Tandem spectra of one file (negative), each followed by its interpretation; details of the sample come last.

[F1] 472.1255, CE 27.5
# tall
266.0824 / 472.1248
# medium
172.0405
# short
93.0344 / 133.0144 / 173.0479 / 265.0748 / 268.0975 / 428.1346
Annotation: Likely formula C23H23NO10 ([M-H]-, ion C23H22NO10-).
Peaks: 93.0344 C6H5O- | 172.0405 C10H6NO2- | 266.0824 C16H12NO3- | 268.0975 C16H14NO3- | 472.1248 precursor

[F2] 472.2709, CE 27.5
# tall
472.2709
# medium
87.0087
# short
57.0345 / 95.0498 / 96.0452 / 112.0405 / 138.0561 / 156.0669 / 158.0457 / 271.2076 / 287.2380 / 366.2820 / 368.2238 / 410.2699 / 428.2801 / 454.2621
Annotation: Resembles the [M-H]- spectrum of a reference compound (CC=C(C)C1C=CC2CC(C)CC(C)C2C1C(O)=C1C(=O)NC(CC(C)(O)C(=O)O)C1=O, m/z 444.2392); the precursor differs by +C2H4. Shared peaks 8, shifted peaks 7. Likely C27H39NO6, observed as [M-H]-. The scaffold is a hypothesis. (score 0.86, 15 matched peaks).
Peaks: 57.0345 C3H5O- | 87.0087 C3H3O3- | 95.0498 C6H7O- | 96.0452 C5H6NO- | 112.0405 C5H6NO2- | 138.0561 C7H8NO2- | 156.0669 C7H10NO3- | 158.0457 C6H8NO4- | 271.2076 C19H27O- | 287.2380 C20H31O- | 366.2820 C25H36NO- | 368.2238 C23H30NO3- | 410.2699 C26H36NO3- loss of CH2O3 | 428.2801 C26H38NO4- loss of CO2 | 454.2621 C27H36NO5- loss of H2O | 472.2709 precursor

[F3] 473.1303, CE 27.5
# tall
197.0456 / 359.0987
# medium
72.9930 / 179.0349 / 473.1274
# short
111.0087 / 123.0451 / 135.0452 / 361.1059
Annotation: Tentative composition C20H25O13-.
Peaks: 72.9930 C2HO3- | 123.0451 C7H7O2- | 135.0452 C8H7O2- | 179.0349 C9H7O4- | 197.0456 C9H9O5- | 359.0987 C15H19O10- | 473.1274 precursor

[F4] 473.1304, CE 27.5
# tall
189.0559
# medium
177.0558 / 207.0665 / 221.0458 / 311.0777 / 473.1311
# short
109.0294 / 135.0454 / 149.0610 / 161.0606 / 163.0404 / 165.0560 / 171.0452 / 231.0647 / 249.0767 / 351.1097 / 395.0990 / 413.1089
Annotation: Likely formula C20H26O13 ([M-H]-, ion C20H25O13-).
Peaks: 109.0294 C6H5O2- | 135.0454 C8H7O2- | 149.0610 C9H9O2- | 161.0606 C10H9O2- | 165.0560 C9H9O3- | 177.0558 C10H9O3- | 189.0559 C11H9O3- | 207.0665 C11H11O4- | 221.0458 C11H9O5- | 249.0767 C13H13O5- | 311.0777 C14H15O8- | 351.1097 C17H19O8- | 395.0990 C18H19O10- loss of C2H6O3 | 473.1311 precursor

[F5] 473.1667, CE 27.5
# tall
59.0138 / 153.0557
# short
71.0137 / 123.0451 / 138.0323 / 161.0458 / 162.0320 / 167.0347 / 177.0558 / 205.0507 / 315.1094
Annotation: The ion is C21H29O12-.
Peaks: 59.0138 C2H3O2- | 153.0557 C8H9O3- | 161.0458 C6H9O5- | 167.0347 C8H7O4- | 177.0558 C10H9O3- | 315.1094 C14H19O8-

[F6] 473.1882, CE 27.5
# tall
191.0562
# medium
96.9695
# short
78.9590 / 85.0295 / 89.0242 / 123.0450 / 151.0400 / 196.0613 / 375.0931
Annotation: Unknown.

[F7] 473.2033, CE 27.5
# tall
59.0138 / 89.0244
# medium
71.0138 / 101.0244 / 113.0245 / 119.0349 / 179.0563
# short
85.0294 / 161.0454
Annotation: The ion is C22H33O11-.
Peaks: 59.0138 C2H3O2- | 71.0138 C3H3O2- | 89.0244 C3H5O3- | 101.0244 C4H5O3- | 113.0245 C5H5O3- | 119.0349 C4H7O4- | 161.0454 C6H9O5- | 179.0563 C6H11O6-

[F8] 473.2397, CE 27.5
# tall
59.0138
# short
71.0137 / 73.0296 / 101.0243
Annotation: Tentative composition C23H37O10-.
Peaks: 59.0138 C2H3O2-

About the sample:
Organism listed for the study: Coptis chinensis
Mass spectrometer: Q Exactive
Title: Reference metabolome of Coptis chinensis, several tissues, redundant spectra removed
